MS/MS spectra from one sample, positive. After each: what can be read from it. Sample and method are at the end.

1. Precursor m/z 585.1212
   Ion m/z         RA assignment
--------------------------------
  119.0506          7
  147.0442         40  C9H7O2+
  148.0457          3
  169.0241         10
  171.1119          4
  175.0385         18 C10H7O3+
  177.0566          4
  202.0885          7
  207.0642         31 C11H11O4+
  208.0664         10
  209.0651          4 C7H13O7+
  215.0185          6  C8H7O7+
  229.0469         36 C11H10NaO4+
  230.0537          3
  233.0277         27
  247.0687          4
  259.0414          3 C8H12NaO8+
  267.0560          3
  379.0630         15 C15H16NaO10+
  421.0802          4
  437.0853          3
  439.0849         12
  440.0881          5
  467.1520         13
  468.1588          3
  566.1284          4
  583.2018          3
  585.1197        100 precursor
Identity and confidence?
The ion is C26H26NaO14+. Confidence 0.91. Retention time: 140 s.

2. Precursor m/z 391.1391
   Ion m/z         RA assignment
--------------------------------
  175.0375          6
  187.0387         11 C11H7O3+
  201.0539          5 C12H9O3+
  201.0902          4 C13H13O2+
  229.0857        100 C14H13O3+
  230.0905         15
Annotation?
The ion is C20H23O8+. Confidence 0.99. Retention time: 143 s.

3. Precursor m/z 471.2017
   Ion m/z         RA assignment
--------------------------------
   95.0476          4
  161.0585         22 C10H9O2+
  162.0609          2
  175.0756          4 C11H11O2+
  187.0755          3 C12H11O2+
  213.0900          4 C14H13O2+
  339.1930          3
  367.1907          5 C23H27O4+
  407.1841          5 C25H27O5+
  409.1974          3
  425.1953         61 C25H29O6+
  426.2003         14
  427.2094         13 C25H31O6+
  435.1754          3
  453.1898          4 C26H29O7+
  471.2002        100 precursor
Annotation?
The ion is C26H31O8+. Confidence 1.00. Retention time: 156 s.

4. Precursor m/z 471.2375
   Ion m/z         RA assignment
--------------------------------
   81.0356         29
   95.0497         36   C6H7O+
  159.0799         39 C11H11O+
  169.1014         26  C13H13+
  175.0430         20
  185.0958         47 C13H13O+
  195.1176         25  C15H15+
  197.0949         21 C14H13O+
  203.0667         26
  203.1799         47  C15H23+
  207.1192         23
  234.1027         23 C17H14O+•
  239.0913         20 C12H15O5+
  241.0991         20
  241.1231         19
  246.0813         35
  249.1277         38 C18H17O+
  263.1435         43 C19H19O+
  275.1477         20 C13H23O6+
  293.1505         21
  305.1813         30
  315.1693         48
  375.1940         56 C25H27O3+
  393.2051         94 C25H29O4+
  413.1985         20
  425.2368         27
  453.2275         65 C27H33O6+
  471.2385        100 precursor
Which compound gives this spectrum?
The ion is C27H35O7+. Confidence 0.92. Retention time: 210 s.
Structure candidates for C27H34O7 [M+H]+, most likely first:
  Methyl angolensate, C=C1C2CCC3(C)C(c4ccoc4)OC(=O)CC13OC1CC(=O)C(C)(C)C(CC(=O)OC)C12C, p=0.10
  COC(=O)CC1C(C)(C)C(O)C2CC3C4=CC(=O)OC(c5ccoc5)C4(C)CCC3C1(C)C2=O, p=0.06
  none of these, p=0.84

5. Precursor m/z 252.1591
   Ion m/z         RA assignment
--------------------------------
   87.0806         11  C5H11O+
  107.0487         16   C7H7O+
  135.0682          6
  166.0857        100 C9H12NO2+
  167.0890         11
  178.0854          4 C10H12NO2+
  234.1490         10 C14H20NO2+
  252.1583         31 precursor
What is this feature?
Likely formula C14H21NO3 ([M+H]+, ion C14H22NO3+). Class: Phenol ethers. Confidence 0.94. Retention time: 290 s.

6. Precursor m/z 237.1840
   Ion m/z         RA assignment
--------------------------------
   81.0697        100    C6H9+
   82.0742         20
   83.0490         32   C5H7O+
   95.0844         23   C7H11+
  109.0987         10
  111.0800         14  C7H11O+
  118.0676          8
  121.1019         17   C9H13+
  123.1174         13   C9H15+
  133.1024          9
  134.0589          9
  137.1310         42
  147.1200          9
  149.1322         17  C11H17+
  151.1115         14 C10H15O+
  152.0710         12
  161.1318         35  C12H17+
  169.9829         12
  177.1401         11
  177.1587         10
  183.0204          9
  184.9640         11
  203.0204          9
  210.9878         13
  219.1746         86 C15H23O+
  220.1824         37 C15H24O+•
  221.1925         19
  225.0749         10
Which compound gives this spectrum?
Likely formula C15H24O2 ([M+H]+, ion C15H25O2+). Confidence 0.93. Retention time: 312 s.

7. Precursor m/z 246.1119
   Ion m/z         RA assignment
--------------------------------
  175.0382         12 C10H7O3+
  187.0390         11 C11H7O3+
  229.0854        100 C14H13O3+
  230.0901         15
What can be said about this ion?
The ion is C14H16NO3+. Confidence 1.00. Retention time: 329 s.
Structure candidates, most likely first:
  Seselin, CC1(C)C=Cc2c(ccc3ccc(=O)oc23)O1 as [M+NH4]+, p=0.10
  3-amino-2,2-dimethyl-3,4-dihydropyrano[3,2-g]chromen-8-one, CC1(C)Oc2cc3oc(=O)ccc3cc2CC1N as [M+H]+, p=0.08
  2,2-dimethylpyrano[3,2-h]chromen-9-one, CC1(C)C=Cc2ccc3ccc(=O)oc3c2O1 as [M+NH4]+, p=0.04
  angenomalin, C=C(C)C1Cc2c(ccc3ccc(=O)oc23)O1 as [M+NH4]+, p=0.03
  none of these, p=0.75

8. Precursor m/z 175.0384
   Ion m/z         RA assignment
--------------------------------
   91.0551          2
  103.0560          1
  119.0486          3   C8H7O+
  147.0446         12  C9H7O2+
  148.0454          1
  160.0540          1
  161.0354          2
  170.0424          3
  175.0390        100 precursor
Annotation?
The ion is C10H7O3+. Confidence 1.00. Retention time: 330 s.

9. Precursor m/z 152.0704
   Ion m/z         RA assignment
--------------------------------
  106.0648          2   C7H8N+
  108.0549          2
  116.0517          3
  118.0351          2
  118.0675          3
  128.0226          5
  128.0607          2
  134.0612          6
  134.9406          2
  135.0674         31 C8H9NO+•
  138.0398          3
  142.0404          3
  143.0222          5
  144.0539          2
  146.0304          4
  147.0292          3
  152.0711        100 precursor
What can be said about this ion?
Likely formula C8H9NO2 ([M+H]+, ion C8H10NO2+). Confidence 0.94. Retention time: 336 s.
Structure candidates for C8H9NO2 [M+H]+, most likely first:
  CCC1=CC(=NO)C=CC1=O, p=0.07
  CC1=CC(=NO)C(C)=CC1=O, p=0.06
  CC1=C(C)C(=NO)C=CC1=O, p=0.05
  N-Methylanthranilic Acid, CNc1ccccc1C(=O)O, p=0.04
  none of these, p=0.78

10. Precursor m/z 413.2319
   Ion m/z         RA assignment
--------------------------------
  135.0848          7
  135.1182         11
  143.0918          6
  162.1021          6
  173.1328          6  C13H17+
  175.1061          5
  179.1071         13 C11H15O2+
  185.0966          8 C13H13O+
  199.1157          5
  201.1280          8 C14H17O+
  217.1208         14
  225.1626          7  C17H21+
  227.1808          9
  254.1678          5
  264.1453          6
  269.1902         49 C19H25O+
  270.1667          6
  270.1938          6
  279.1713         17
  296.1825          7
  297.1833        100 C20H25O2+
  298.1924          8
  308.1798          6
  324.1663          7
  335.1707          7
  377.2028         10
  395.2216         22 C25H31O4+
  413.2339          8 precursor
Best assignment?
The ion is C25H33O5+. Class: Prenol lipids. Confidence 0.98. Retention time: 358 s.

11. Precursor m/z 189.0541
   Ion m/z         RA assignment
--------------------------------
  131.0487         61   C9H7O+
  132.0529          6
  159.0419          4
  189.0539        100 precursor
Which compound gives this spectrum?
The ion is C11H9O3+. Confidence 1.00. Retention time: 379 s.
Structure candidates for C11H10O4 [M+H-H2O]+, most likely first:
  8-(hydroxymethyl)-7-methoxy-2H-chromen-2-one, COc1ccc2ccc(=O)oc2c1CO, p=0.11
  none of these, p=0.89

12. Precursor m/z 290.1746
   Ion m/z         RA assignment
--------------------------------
  131.0488         17   C9H7O+
  168.0996          6
  179.0393          6
  187.0405         12
  189.0137          6
  189.0542        100 C11H9O3+
  190.0544         21
  213.0415          6
  217.0177         10
  222.0635          6
  225.0789          7
  229.0859         10
  238.0627         11
  243.0503          7
  243.1035         23
  245.1161         66 C15H17O3+
  246.1325          6
  251.0616         10
  257.0661          6
  266.0702         14
  266.0989         14
  266.2873          8
  269.0749          8
  271.0796          8
  275.0737         12
  278.0917          7
  280.0889         10
  281.0880         14
Identity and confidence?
The ion is C17H24NO3+. Confidence 0.97. Retention time: 380 s.

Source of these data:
Species: Citrus sinensis
Acquired on: maXis 4G
Preparation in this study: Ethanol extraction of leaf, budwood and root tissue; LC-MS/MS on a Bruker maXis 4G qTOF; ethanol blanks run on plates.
Sample: strain: Parson Brown scion; setting: orchard grove; genotype: rootstock Sour Orange; material: Roots; extract: ethanol; health: Survivor; disease rating: 1.5
Study: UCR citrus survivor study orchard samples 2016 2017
